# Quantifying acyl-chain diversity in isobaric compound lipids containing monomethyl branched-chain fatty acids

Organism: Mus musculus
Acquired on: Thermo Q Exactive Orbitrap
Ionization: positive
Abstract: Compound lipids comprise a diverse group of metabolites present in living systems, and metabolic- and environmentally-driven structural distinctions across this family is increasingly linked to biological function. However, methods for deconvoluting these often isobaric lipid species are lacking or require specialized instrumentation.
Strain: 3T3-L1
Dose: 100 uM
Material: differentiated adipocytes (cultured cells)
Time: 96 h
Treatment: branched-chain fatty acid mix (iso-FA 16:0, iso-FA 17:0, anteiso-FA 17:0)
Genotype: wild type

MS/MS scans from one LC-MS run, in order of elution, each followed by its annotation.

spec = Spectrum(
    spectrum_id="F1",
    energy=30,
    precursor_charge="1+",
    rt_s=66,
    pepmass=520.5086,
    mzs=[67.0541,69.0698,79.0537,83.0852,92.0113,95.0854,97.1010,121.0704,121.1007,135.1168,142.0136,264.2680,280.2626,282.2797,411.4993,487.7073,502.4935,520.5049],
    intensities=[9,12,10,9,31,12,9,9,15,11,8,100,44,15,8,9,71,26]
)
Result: The ion is C34H66NO2+. Likely class: Sphingolipids.
Peaks: m/z 520.5049 precursor; m/z 280.2626 C18H34NO+; m/z 264.2680 C18H34N+; m/z 135.1168 C10H15+; m/z 121.1007 C9H13+; m/z 97.1010 C7H13+; m/z 95.0854 C7H11+; m/z 83.0852 C6H11+; m/z 79.0537 C6H7+; m/z 69.0698 C5H9+; m/z 67.0541 C5H7+

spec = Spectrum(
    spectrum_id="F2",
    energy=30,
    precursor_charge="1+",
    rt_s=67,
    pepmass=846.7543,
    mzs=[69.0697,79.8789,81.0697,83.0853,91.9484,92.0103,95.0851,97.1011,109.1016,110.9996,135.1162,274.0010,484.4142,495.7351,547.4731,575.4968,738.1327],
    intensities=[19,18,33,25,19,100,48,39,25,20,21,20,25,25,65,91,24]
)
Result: C53H100NO6+; most likely C53H96O6 as [M+NH4]+. No structure assigned. Likely class: Glycerolipids.
Peaks: m/z 135.1162 C10H15+; m/z 109.1016 C8H13+; m/z 97.1011 C7H13+; m/z 95.0851 C7H11+; m/z 83.0853 C6H11+; m/z 81.0697 C6H9+; m/z 69.0697 C5H9+

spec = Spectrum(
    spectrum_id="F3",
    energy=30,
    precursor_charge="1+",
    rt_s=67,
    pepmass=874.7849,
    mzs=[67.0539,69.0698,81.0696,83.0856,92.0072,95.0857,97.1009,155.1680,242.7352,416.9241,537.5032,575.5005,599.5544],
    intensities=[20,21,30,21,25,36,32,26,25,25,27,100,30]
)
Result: Tentative composition C55H104NO6+.
Peaks: m/z 575.5005 C37H67O4+; m/z 97.1009 C7H13+; m/z 95.0857 C7H11+; m/z 83.0856 C6H11+; m/z 81.0696 C6H9+; m/z 69.0698 C5H9+; m/z 67.0539 C5H7+

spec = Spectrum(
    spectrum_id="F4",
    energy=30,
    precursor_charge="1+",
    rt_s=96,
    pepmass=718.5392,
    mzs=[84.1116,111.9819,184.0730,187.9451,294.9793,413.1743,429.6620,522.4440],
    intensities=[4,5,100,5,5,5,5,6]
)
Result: Fragments are those of a phosphatidylcholine. Mass fits PC 31:1, C39H76NO8P, as [M+H]+. Only the total of carbons and double bonds is known.
Peaks: m/z 184.0730 C5H15NO4P+

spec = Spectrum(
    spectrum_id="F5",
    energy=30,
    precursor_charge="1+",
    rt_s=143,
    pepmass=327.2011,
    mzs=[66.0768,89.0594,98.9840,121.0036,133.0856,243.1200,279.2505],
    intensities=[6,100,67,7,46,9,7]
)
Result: Best structure, with high confidence: heptaethylene glycol, OCCOCCOCCOCCOCCOCCOCCO (C14H30O8, [M+H]+). Likely class: Organooxygen compounds.
Candidates for C14H30O8 [M+H]+, with the chance of each: heptaethylene glycol, OCCOCCOCCOCCOCCOCCOCCO, p=94%; other, p=6%
Peaks: m/z 133.0856 C6H13O3+; m/z 89.0594 C4H9O2+
